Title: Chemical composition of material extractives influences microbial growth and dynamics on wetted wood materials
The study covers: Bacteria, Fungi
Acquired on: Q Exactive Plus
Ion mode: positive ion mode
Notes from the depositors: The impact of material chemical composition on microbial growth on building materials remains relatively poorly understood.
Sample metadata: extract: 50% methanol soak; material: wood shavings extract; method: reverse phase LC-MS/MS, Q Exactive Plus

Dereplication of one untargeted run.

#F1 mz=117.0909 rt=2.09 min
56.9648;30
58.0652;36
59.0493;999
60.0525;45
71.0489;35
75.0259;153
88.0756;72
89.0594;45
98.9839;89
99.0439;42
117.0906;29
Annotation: The ion is C6H13O2+. Confidence 0.99.
Fragment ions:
59.0493 C3H7O+ loss of C3H6O
89.0594 C4H9O2+ loss of C2H4
117.0906 C6H13O2+ (precursor)

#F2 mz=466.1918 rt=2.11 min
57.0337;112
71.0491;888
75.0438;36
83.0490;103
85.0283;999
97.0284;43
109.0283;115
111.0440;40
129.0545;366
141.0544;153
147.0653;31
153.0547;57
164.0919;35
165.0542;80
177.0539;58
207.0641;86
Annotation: C19H32NO12+; most likely C19H28O12 as [M+NH4]+. No structure assigned. Class: Organooxygen compounds. Confidence 0.99.
Fragment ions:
57.0337 C3H5O+
71.0491 C4H7O+
83.0490 C5H7O+
85.0283 C4H5O2+
97.0284 C5H5O2+
109.0283 C6H5O2+
129.0545 C6H9O3+
141.0544 C7H9O3+
153.0547 C8H9O3+
165.0542 C9H9O3+
177.0539 C10H9O3+
207.0641 C11H11O4+

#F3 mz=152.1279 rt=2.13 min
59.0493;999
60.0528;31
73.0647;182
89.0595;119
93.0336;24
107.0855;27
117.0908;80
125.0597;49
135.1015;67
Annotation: C6H18NO3+; most likely C6H14O3 as [M+NH4]+. No structure assigned. Confidence 0.97.
Fragment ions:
59.0493 C3H7O+ loss of C3H11NO2
73.0647 C4H9O+ loss of C2H9NO2
89.0595 C4H9O2+ loss of C2H9NO
117.0908 C6H13O2+ loss of H2O + NH3
135.1015 C6H15O3+ loss of NH3

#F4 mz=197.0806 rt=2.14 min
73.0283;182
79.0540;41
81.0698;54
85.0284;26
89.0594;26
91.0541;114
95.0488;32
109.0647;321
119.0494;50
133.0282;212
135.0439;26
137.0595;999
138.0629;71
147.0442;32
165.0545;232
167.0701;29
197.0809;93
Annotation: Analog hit: 2,6-Dimethoxy-4-methylphenol | COc1cc(C)cc(OC)c1O | [M+H]+ | delta +27.9949 | +CO. So [M+H]+ of C10H12O4. Treat the relationship as a lead only.
Fragment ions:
79.0540 C6H7+ loss of C4H6O4
81.0698 C6H9+ loss of C4H4O4
91.0541 C7H7+ loss of C3H6O4
95.0488 C6H7O+ loss of C4H6O3
109.0647 C7H9O+ loss of C3H4O3
119.0494 C8H7O+ loss of C2H6O3
135.0439 C8H7O2+ loss of C2H6O2
137.0595 C8H9O2+ loss of C2H4O2
165.0545 C9H9O3+ loss of CH4O
197.0809 C10H13O4+ (precursor)

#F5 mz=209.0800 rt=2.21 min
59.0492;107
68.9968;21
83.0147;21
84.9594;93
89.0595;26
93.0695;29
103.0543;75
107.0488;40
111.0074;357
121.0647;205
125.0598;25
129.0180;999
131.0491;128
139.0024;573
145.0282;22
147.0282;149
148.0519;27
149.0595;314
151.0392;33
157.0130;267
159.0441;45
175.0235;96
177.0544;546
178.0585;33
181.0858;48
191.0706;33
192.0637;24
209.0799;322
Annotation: The ion is C11H13O4+. Confidence 1.00.
Fragment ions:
59.0492 C3H7O+ loss of C8H6O3
103.0543 C8H7+ loss of C3H6O4
107.0488 C7H7O+ loss of C4H6O3
111.0074 C5H3O3+ loss of C6H10O
121.0647 C8H9O+ loss of C3H4O3
129.0180 C5H5O4+ loss of C6H8
131.0491 C9H7O+ loss of C2H6O3
149.0595 C9H9O2+ loss of C2H4O2
159.0441 C10H7O2+ loss of CH6O2
177.0544 C10H9O3+ loss of CH4O
181.0858 C10H13O3+ loss of CO
209.0799 C11H13O4+ (precursor)

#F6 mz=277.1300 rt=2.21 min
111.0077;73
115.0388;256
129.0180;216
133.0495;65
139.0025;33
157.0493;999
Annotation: [M+H]+ of C12H20O7: Triethyl citrate, CCOC(=O)CC(O)(CC(=O)OCC)C(=O)OCC. Confidence 0.93.
Fragment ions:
111.0077 C5H3O3+ loss of C7H18O4
115.0388 C5H7O3+ loss of C7H14O4
129.0180 C5H5O4+ loss of C7H16O3
133.0495 C5H9O4+ loss of C7H12O3
157.0493 C7H9O4+ loss of C5H12O3
Chance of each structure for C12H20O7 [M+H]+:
Triethyl citrate, CCOC(=O)CC(O)(CC(=O)OCC)C(=O)OCC: 0.93
none of these: 0.07

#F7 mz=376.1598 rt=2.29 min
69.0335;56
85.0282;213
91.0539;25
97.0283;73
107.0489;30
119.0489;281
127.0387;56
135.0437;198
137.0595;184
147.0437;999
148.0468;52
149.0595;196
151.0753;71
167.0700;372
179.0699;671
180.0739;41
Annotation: C16H26NO9+; most likely C16H22O9 as [M+NH4]+. No structure assigned. Confidence 0.99.
Fragment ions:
69.0335 C4H5O+
85.0282 C4H5O2+
97.0283 C5H5O2+
119.0489 C8H7O+
127.0387 C6H7O3+
135.0437 C8H7O2+
137.0595 C8H9O2+
147.0437 C9H7O2+
149.0595 C9H9O2+
151.0753 C9H11O2+
167.0700 C9H11O3+
179.0699 C10H11O3+ loss of C6H15NO6
Chance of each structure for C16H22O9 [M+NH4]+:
COc1cc(C2OC3OC(CO)C(O)C(O)C3OC2CO)ccc1O: 0.04
COc1cc(C2OC2CO)ccc1OC1OC(CO)C(O)C(O)C1O (in silico): 0.04
COc1cc(C2OC3C(OC2CO)OC(CO)C(O)C3O)ccc1O: 0.03
none of these: 0.89

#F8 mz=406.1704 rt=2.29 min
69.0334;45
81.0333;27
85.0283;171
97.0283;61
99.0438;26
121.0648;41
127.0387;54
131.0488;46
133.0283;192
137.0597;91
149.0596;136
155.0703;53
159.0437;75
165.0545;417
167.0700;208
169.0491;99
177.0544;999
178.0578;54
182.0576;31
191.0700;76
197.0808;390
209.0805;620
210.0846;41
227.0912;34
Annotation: The ion is C17H28NO10+. Confidence 1.00.
Fragment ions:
69.0334 C4H5O+
85.0283 C4H5O2+
97.0283 C5H5O2+
121.0648 C8H9O+
127.0387 C6H7O3+
131.0488 C9H7O+
133.0283 C8H5O2+
137.0597 C8H9O2+
149.0596 C9H9O2+
155.0703 C8H11O3+
159.0437 C10H7O2+
165.0545 C9H9O3+
167.0700 C9H11O3+
169.0491 C8H9O4+
177.0544 C10H9O3+
191.0700 C11H11O3+
197.0808 C10H13O4+
209.0805 C11H13O4+ loss of C6H15NO6

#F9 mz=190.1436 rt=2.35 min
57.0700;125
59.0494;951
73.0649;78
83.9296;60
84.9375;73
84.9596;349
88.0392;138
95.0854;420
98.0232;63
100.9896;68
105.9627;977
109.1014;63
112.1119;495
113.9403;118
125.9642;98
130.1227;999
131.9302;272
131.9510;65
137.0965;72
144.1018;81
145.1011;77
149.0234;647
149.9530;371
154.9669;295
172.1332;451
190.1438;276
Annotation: The ion is C9H20NO3+. Confidence 0.96.
Fragment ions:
57.0700 C4H9+ loss of C5H11NO3
59.0494 C3H7O+ loss of C6H13NO2
73.0649 C4H9O+ loss of C5H11NO2
88.0392 C3H6NO2+ loss of C6H14O
95.0854 C7H11+ loss of C2H9NO3
109.1014 C8H13+ loss of CH7NO3
112.1119 C7H14N+ loss of C2H6O3
130.1227 C7H16NO+ loss of C2H4O2
137.0965 C9H13O+ loss of 2 H2O + NH3
144.1018 C7H14NO2+ loss of C2H6O
172.1332 C9H18NO2+ loss of H2O
190.1438 C9H20NO3+ (precursor)

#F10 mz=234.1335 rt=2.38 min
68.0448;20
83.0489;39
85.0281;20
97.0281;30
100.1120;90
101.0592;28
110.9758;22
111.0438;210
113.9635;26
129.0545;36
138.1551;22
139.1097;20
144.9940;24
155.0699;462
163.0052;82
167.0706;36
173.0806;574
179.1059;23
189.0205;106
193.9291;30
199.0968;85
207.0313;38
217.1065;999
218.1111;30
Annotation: The ion is C10H20NO5+. Confidence 1.00.
Fragment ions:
111.0438 C6H7O2+ loss of C4H13NO3
155.0699 C8H11O3+ loss of C2H9NO2
173.0806 C8H13O4+ loss of C2H7NO
199.0968 C10H15O4+ loss of H2O + NH3
217.1065 C10H17O5+ loss of NH3

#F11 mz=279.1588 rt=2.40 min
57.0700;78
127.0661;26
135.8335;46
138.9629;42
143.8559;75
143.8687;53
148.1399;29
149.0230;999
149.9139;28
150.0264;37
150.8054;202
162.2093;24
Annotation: C16H23O4+; most likely C16H22O4 as [M+H]+. No structure assigned. Confidence 0.92.
Fragment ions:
57.0700 C4H9+
149.0230 C8H5O3+ loss of C8H18O
Chance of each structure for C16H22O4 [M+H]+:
Dibutyl phthalate, CCCCOC(=O)c1ccccc1C(=O)OCCCC: 0.43
Diisobutyl phthalate, CC(C)COC(=O)c1ccccc1C(=O)OCC(C)C: 0.08
MEHP, CCCCC(CC)COC(=O)c1ccccc1C(=O)O: 0.04
Octyl hydrogen phthalate, CCCCCCCCOC(=O)c1ccccc1C(=O)O: 0.04
none of these: 0.41

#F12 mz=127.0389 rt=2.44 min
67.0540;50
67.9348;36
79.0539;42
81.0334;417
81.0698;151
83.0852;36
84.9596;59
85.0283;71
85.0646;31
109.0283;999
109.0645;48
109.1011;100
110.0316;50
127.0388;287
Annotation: The ion is C6H7O3+. Confidence 1.00.
Fragment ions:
81.0334 C5H5O+ loss of CH2O2
85.0283 C4H5O2+ loss of C2H2O
109.0283 C6H5O2+ loss of H2O
127.0388 C6H7O3+ (precursor)

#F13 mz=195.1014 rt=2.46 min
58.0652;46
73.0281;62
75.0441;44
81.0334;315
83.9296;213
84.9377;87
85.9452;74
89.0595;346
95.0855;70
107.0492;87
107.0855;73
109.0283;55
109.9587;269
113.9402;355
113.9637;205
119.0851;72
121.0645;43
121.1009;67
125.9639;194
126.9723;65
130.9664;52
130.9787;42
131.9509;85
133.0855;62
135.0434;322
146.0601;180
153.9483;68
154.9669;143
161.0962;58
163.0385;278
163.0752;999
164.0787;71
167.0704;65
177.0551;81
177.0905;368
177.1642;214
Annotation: C11H15O3+; most likely C11H14O3 as [M+H]+. No structure assigned. Confidence 0.90.
Fragment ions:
73.0281 C3H5O2+ loss of C8H10O
75.0441 C3H7O2+ loss of C8H8O
81.0334 C5H5O+ loss of C6H10O2
95.0855 C7H11+ loss of C4H4O3
107.0492 C7H7O+ loss of C4H8O2
107.0855 C8H11+ loss of C3H4O3
109.0283 C6H5O2+ loss of C5H10O
119.0851 C9H11+ loss of C2H4O3
121.0645 C8H9O+ loss of C3H6O2
121.1009 C9H13+ loss of C2H2O3
135.0434 C8H7O2+ loss of C3H8O
163.0752 C10H11O2+ loss of CH4O
167.0704 C9H11O3+ loss of C2H4
177.0905 C11H13O2+ loss of H2O

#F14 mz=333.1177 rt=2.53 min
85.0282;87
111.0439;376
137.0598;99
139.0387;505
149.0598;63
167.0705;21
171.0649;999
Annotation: C14H21O9+; most likely C14H20O9 as [M+H]+. No structure assigned. Class: Organooxygen compounds. Confidence 0.98.
Fragment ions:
85.0282 C4H5O2+
111.0439 C6H7O2+
137.0598 C8H9O2+ loss of C6H12O7
139.0387 C7H7O3+ loss of C7H14O6
149.0598 C9H9O2+ loss of C5H12O7
171.0649 C8H11O4+ loss of C6H10O5

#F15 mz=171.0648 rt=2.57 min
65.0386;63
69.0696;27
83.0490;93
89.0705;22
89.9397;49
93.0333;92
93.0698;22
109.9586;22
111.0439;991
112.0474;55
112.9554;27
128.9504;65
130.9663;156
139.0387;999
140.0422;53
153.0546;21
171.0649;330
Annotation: C8H11O4+; most likely C8H10O4 as [M+H]+. No structure assigned. Confidence 0.90.
Fragment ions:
65.0386 C5H5+ loss of C3H6O4
83.0490 C5H7O+ loss of C3H4O3
93.0333 C6H5O+ loss of C2H6O3
111.0439 C6H7O2+ loss of C2H4O2
139.0387 C7H7O3+ loss of CH4O
171.0649 C8H11O4+ (precursor)

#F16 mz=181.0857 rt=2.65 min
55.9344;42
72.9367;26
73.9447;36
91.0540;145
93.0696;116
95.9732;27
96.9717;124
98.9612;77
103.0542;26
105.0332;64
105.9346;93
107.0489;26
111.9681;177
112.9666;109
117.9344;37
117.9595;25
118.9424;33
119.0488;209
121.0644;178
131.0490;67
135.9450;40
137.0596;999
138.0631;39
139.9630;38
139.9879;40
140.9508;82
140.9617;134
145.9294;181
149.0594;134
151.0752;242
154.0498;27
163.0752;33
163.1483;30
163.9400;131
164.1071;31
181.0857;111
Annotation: The ion is C10H13O3+. Confidence 1.00.
Fragment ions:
91.0540 C7H7+ loss of C3H6O3
93.0696 C7H9+ loss of C3H4O3
105.0332 C7H5O+ loss of C3H8O2
119.0488 C8H7O+ loss of C2H6O2
121.0644 C8H9O+ loss of C2H4O2
131.0490 C9H7O+ loss of CH6O2
137.0596 C8H9O2+ loss of C2H4O
149.0594 C9H9O2+ loss of CH4O
151.0752 C9H11O2+ loss of CH2O
181.0857 C10H13O3+ (precursor)
Chance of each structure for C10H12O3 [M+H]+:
Coniferyl alcohol, COc1cc(C=CCO)ccc1O: 0.11
none of these: 0.89

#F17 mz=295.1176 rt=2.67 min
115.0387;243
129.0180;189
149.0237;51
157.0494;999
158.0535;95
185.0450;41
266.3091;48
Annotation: Formula only (level 4): C15H18O6, [M+H]+.
Fragment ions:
115.0387 C5H7O3+ loss of C10H12O3
129.0180 C5H5O4+ loss of C10H14O2
149.0237 C8H5O3+ loss of C7H14O3
157.0494 C7H9O4+ loss of C8H10O2
185.0450 C8H9O5+ loss of C7H10O

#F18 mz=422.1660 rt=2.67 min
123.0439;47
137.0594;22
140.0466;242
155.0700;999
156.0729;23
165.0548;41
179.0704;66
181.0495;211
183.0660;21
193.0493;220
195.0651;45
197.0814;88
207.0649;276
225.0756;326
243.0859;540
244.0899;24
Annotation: C17H28NO11+; most likely C17H24O11 as [M+NH4]+. No structure assigned. Confidence 1.00.
Fragment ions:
123.0439 C7H7O2+
140.0466 C7H8O3+•
155.0700 C8H11O3+
165.0548 C9H9O3+
179.0704 C10H11O3+
181.0495 C9H9O4+
193.0493 C10H9O4+
195.0651 C10H11O4+
197.0814 C10H13O4+
207.0649 C11H11O4+
225.0756 C11H13O5+ loss of C6H15NO6
243.0859 C11H15O6+ loss of C6H13NO5
